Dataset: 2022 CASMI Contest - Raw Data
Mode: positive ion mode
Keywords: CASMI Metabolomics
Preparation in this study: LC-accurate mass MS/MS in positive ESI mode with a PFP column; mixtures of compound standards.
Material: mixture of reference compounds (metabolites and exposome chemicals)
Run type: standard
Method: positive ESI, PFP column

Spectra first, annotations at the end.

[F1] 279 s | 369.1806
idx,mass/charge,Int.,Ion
1,160.0756,72,C10H10NO+
2,178.0860,10,C10H12NO2+
3,201.1022,8,C12H13N2O+
4,210.1124,9,C11H16NO3+
5,241.1334,5,C15H17N2O+
6,309.1596,26,C19H21N2O2+ (loss of C2H4O2)
7,337.1544,33,C20H21N2O3+ (loss of CH4O)
8,369.1805,100,C21H25N2O4+ precursor
[F2] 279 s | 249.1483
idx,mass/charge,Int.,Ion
1,95.0852,5,C7H11+
2,97.0647,10,C6H9O+
3,105.0702,6,C8H9+
4,107.0854,5,C8H11+
5,111.0804,64,C7H11O+
6,119.0858,6,C9H11+
7,121.0646,5,C8H9O+
8,123.0805,10,C8H11O+
9,131.0856,12,C10H11+
10,135.0801,8,C9H11O+
11,143.0853,7,C11H11+
12,145.1014,7,C11H13+
13,147.0805,6,C10H11O+
14,157.1010,10,C12H13+ (loss of C3H8O3)
15,159.1162,9,C12H15+ (loss of C3H6O3)
16,161.0964,5,C11H13O+ (loss of C4H8O2)
17,161.1328,6,C12H17+ (loss of C3H4O3)
18,175.0752,8,C11H11O2+ (loss of C4H10O)
19,175.1123,6,C12H15O+ (loss of C3H6O2)
20,177.0910,19,C11H13O2+ (loss of C4H8O)
21,177.1272,38,C12H17O+ (loss of C3H4O2)
22,185.1325,45,C14H17+ (loss of CH2O2 + H2O)
23,189.1272,7,C13H17O+ (loss of C2H4O2)
24,195.1168,6,C15H15+ (loss of 3 H2O)
25,203.1430,26,C14H19O+ (loss of CH2O2)
26,213.1273,20,C15H17O+ (loss of 2 H2O)
27,231.1379,58,C15H19O2+ (loss of H2O)
28,249.1483,100,C15H21O3+ precursor
[F3] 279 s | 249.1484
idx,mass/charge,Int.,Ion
1,55.0546,6,C4H7+
2,67.0543,9,C5H7+
3,79.0541,8,C6H7+
4,81.0700,11,C6H9+
5,91.0543,16,C7H7+
6,93.0699,21,C7H9+
7,95.0490,3,
8,95.0856,8,C7H11+
9,97.0648,12,C6H9O+
10,105.0700,17,C8H9+
11,107.0859,6,C8H11+
12,109.0647,4,C7H9O+
13,111.0804,100,C7H11O+
14,117.0698,5,C9H9+
15,119.0856,15,C9H11+
16,121.0648,4,C8H9O+
17,123.0804,16,C8H11O+
18,129.0695,5,C10H9+
19,131.0856,17,C10H11+
20,133.1008,6,C10H13+
21,137.0962,6,C9H13O+
22,143.0858,6,C11H11+
23,145.1012,3,
24,147.0804,5,C10H11O+
25,157.1013,5,C12H13+ (loss of C3H8O3)
26,159.1174,6,C12H15+ (loss of C3H6O3)
27,177.1271,16,C12H17O+ (loss of C3H4O2)

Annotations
F1 (369.1806): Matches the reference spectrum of Mitraphylline. Formula C21H24N2O4, ion [M+H]+, structure COC(=O)C1=COC(C)C2CN3CCC4(C(=O)Nc5ccccc54)C3CC12.
F2 (249.1483): Ion C15H21O3+, likely [M+H]+ of C15H20O3; structure open. Likely class: Prenol lipids. (p = 0.97).
Structure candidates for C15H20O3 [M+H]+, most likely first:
  Pterodonoic acid, C=C(C(=O)O)C1CCC2(C)CCC(=O)C(C)=C2C1 (0.39)
  Rupestonic acid, C=C(C(=O)O)C1CCC(C)C2CC(=O)C(C)=C2C1 (0.14)
  2-oxoeremophila-1(10),11(13)-dien-12-oic acid, C=C(C(=O)O)C1CCC2=CC(=O)CC(C)C2(C)C1 (0.03)
  none of these (0.44)
F3 (249.1484): Ion C15H21O3+, likely [M+H]+ of C15H20O3; structure open.
Structure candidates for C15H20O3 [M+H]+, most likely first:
  Pterodonoic acid, C=C(C(=O)O)C1CCC2(C)CCC(=O)C(C)=C2C1 (0.44)
  Rupestonic acid, C=C(C(=O)O)C1CCC(C)C2CC(=O)C(C)=C2C1 (0.11)
  2-oxoeremophila-1(10),11(13)-dien-12-oic acid, C=C(C(=O)O)C1CCC2=CC(=O)CC(C)C2(C)C1 (0.08)
  none of these (0.37)
